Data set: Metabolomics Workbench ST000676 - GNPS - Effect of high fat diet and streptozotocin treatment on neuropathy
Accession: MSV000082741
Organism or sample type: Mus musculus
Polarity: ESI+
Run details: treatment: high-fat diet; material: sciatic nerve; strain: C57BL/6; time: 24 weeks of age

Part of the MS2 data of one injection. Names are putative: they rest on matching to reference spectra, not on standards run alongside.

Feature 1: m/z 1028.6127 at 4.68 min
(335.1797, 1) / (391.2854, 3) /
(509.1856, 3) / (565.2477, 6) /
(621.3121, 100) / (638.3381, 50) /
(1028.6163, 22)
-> No confident match or formula.

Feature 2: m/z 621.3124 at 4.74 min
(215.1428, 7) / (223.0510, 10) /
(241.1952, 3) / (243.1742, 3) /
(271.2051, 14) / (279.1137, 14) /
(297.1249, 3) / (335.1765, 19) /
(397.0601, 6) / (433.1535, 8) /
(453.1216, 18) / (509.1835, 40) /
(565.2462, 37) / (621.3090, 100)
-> C33H51O7P2+; most likely C33H50O7P2 as [M+H]+. No structure assigned. Class: Benzene and substituted derivatives. (p = 0.95).
Assigned peaks: m/z 215.1428 C15H19O+; m/z 241.1952 C18H25+; m/z 243.1742 C17H23O+; m/z 271.2051 C19H27O+; m/z 297.1249 C15H22O4P+; m/z 397.0601 C17H19O7P2+; m/z 433.1535 C19H31O7P2+; m/z 453.1216 C21H27O7P2+; m/z 509.1835 C25H35O7P2+; m/z 565.2462 C29H43O7P2+ loss of C4H8; m/z 621.3090 precursor
Structure candidates for C33H50O7P2 [M+H]+, most likely first: CC(C)(C)c1ccc(OP2OCC3(CO2)COP(=O)(Oc2ccc(C(C)(C)C)cc2C(C)(C)C)OC3)c(C(C)(C)C)c1 (0.30); CC(C)(C)c1ccc(OP2(=O)OCC3(CO2)COP(=O)(c2ccc(C(C)(C)C)cc2C(C)(C)C)OC3)c(C(C)(C)C)c1 (in silico) (0.04); not listed (0.66)

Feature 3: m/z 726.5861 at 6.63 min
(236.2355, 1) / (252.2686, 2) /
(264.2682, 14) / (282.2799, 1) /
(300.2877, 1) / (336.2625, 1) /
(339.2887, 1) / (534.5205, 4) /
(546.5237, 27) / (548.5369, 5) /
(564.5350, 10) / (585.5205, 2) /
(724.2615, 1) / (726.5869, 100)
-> Lipid: HexCer 18:1;O2/18:1 (C42H79NO8, [M+H]+).
Assigned peaks: m/z 252.2686 C17H34N+; m/z 264.2682 C18H34N+; m/z 282.2799 C18H36NO+; m/z 546.5237 C36H68NO2+; m/z 564.5350 C36H70NO3+; m/z 726.5869 precursor

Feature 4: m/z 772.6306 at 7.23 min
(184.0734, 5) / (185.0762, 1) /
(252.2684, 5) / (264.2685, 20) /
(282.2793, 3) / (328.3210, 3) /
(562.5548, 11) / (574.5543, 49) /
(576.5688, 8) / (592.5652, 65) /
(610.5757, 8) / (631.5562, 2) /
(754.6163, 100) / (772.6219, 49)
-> [M+H]+ of HexCer 38:1;O3, C44H85NO9. (p = 0.98).
Assigned peaks: m/z 252.2684 C17H34N+; m/z 264.2685 C18H34N+; m/z 562.5548 C37H72NO2+; m/z 574.5543 C38H72NO2+; m/z 592.5652 C38H74NO3+; m/z 610.5757 C38H76NO4+; m/z 754.6163 C44H84NO8+ loss of H2O; m/z 772.6219 precursor

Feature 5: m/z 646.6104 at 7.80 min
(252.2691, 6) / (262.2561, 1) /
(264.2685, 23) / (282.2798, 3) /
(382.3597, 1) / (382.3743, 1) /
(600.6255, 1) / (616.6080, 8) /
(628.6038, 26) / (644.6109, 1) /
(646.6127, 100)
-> [M+H]+ of Cer 18:1;O2/24:2, C42H79NO3 (rule-based lipid annotation).
Assigned peaks: m/z 252.2691 C17H34N+; m/z 264.2685 C18H34N+; m/z 282.2798 C18H36NO+; m/z 628.6038 C42H78NO2+ loss of H2O

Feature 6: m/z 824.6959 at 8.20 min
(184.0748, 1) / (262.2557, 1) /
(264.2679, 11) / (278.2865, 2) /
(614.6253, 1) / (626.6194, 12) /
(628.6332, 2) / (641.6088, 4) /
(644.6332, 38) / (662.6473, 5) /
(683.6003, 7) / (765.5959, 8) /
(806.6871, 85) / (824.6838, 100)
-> [M+H]+ of HexCer 43:2;O2, C49H93NO8. (p = 0.99).
Assigned peaks: m/z 264.2679 C18H34N+; m/z 641.6088 C40H81O5+; m/z 644.6332 C43H82NO2+; m/z 662.6473 C43H84NO3+; m/z 806.6871 C49H92NO7+ loss of H2O

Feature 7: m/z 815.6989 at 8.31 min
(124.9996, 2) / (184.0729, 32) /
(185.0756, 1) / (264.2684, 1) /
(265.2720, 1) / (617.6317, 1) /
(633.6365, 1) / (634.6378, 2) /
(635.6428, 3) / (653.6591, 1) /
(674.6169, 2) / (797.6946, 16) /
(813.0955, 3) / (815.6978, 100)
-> sphingomyelin; SM 42:1;O2; C47H95N2O6P; [M+H]+.
Assigned peaks: m/z 124.9996 C2H6O4P+; m/z 184.0729 C5H15NO4P+; m/z 635.6428 C41H83N2O2+; m/z 797.6946 C47H94N2O5P+ loss of H2O; m/z 815.6978 precursor

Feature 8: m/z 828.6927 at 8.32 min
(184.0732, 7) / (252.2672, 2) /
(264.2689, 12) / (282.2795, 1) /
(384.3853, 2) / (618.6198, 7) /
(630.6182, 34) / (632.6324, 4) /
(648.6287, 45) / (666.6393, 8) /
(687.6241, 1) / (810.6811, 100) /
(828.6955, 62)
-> C48H94NO9+; most likely C48H93NO9 as [M+H]+. No structure assigned. Class: Sphingolipids. (p = 1.00).
Assigned peaks: m/z 264.2689 C18H34N+; m/z 618.6198 C41H80NO2+; m/z 630.6182 C42H80NO2+; m/z 632.6324 C42H82NO2+; m/z 648.6287 C42H82NO3+; m/z 666.6393 C42H84NO4+; m/z 810.6811 C48H92NO8+ loss of H2O; m/z 828.6955 precursor

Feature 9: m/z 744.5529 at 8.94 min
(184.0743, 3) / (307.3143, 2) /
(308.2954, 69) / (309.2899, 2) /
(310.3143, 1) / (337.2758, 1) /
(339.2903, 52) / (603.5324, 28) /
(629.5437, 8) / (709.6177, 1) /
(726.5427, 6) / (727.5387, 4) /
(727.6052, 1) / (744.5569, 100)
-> Level 3: PE 36:2 | C41H78NO8P | [M+H]+.
Assigned peaks: m/z 308.2954 C20H38NO+; m/z 339.2903 C21H39O3+; m/z 603.5324 C39H71O4+; m/z 726.5427 C41H77NO7P+ loss of H2O; m/z 744.5569 precursor

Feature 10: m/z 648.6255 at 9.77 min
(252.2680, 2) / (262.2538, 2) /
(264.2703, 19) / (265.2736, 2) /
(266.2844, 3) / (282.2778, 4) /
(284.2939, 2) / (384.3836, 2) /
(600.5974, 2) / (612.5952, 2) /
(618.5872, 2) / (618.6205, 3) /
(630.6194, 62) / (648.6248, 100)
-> Cer 18:1;O2/24:1, C42H81NO3, [M+H]+ (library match). Double-bond positions are not determined. (ceramide).
Assigned peaks: m/z 252.2680 C17H34N+; m/z 264.2703 C18H34N+; m/z 630.6194 C42H80NO2+ loss of H2O; m/z 648.6248 precursor

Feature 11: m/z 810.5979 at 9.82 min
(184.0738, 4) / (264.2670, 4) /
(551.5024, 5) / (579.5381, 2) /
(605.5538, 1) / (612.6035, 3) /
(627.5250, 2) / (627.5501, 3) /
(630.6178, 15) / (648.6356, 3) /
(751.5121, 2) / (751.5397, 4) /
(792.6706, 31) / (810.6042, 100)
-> Unknown.

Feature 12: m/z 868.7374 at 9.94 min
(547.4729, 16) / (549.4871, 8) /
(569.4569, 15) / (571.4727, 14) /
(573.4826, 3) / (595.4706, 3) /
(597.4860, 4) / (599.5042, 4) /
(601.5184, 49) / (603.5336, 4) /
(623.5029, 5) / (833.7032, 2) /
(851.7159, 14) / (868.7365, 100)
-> [M+NH4]+ of TG 52:6, C55H94O6 (rule-based lipid annotation). Sum composition; the individual chains are not resolved.
Assigned peaks: m/z 547.4729 C35H63O4+; m/z 549.4871 C35H65O4+; m/z 569.4569 C37H61O4+; m/z 571.4727 C37H63O4+; m/z 595.4706 C39H63O4+; m/z 597.4860 C39H65O4+; m/z 599.5042 C39H67O4+; m/z 601.5184 C39H69O4+; m/z 603.5336 C39H71O4+; m/z 623.5029 C41H67O4+; m/z 833.7032 C55H93O5+ loss of H2O + NH3; m/z 851.7159 C55H95O6+ loss of NH3; m/z 868.7365 precursor

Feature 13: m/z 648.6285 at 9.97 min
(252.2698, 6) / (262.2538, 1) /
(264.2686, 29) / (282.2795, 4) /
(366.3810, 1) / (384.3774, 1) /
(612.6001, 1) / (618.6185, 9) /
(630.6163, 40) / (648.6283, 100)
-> Lipid: Cer 18:1;O2/24:1 (C42H81NO3, [M+H]+).
Assigned peaks: m/z 252.2698 C17H34N+; m/z 264.2686 C18H34N+; m/z 282.2795 C18H36NO+; m/z 618.6185 C41H80NO2+ loss of CH2O; m/z 630.6163 C42H80NO2+ loss of H2O; m/z 648.6283 precursor

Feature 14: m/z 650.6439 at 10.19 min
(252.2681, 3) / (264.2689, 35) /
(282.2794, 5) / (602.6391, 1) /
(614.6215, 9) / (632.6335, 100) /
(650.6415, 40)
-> Head-group and chain ions give ceramide: Cer 18:1;O2/24:0, C42H83NO3, [M+H]+.
Assigned peaks: m/z 264.2689 C18H34N+; m/z 282.2794 C18H36NO+; m/z 614.6215 C42H80NO+ loss of 2 H2O; m/z 632.6335 C42H82NO2+ loss of H2O; m/z 650.6415 precursor

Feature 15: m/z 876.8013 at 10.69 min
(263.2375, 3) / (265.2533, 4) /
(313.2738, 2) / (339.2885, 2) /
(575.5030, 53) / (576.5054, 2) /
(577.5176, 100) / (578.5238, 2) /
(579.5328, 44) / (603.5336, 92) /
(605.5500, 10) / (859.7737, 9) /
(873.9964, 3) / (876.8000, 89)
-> Level 3: TG 52:2 | C55H102O6 | [M+NH4]+.
Assigned peaks: m/z 575.5030 C37H67O4+; m/z 577.5176 C37H69O4+; m/z 579.5328 C37H71O4+; m/z 603.5336 C39H71O4+; m/z 605.5500 C39H73O4+; m/z 859.7737 C55H103O6+ loss of NH3; m/z 876.8000 precursor
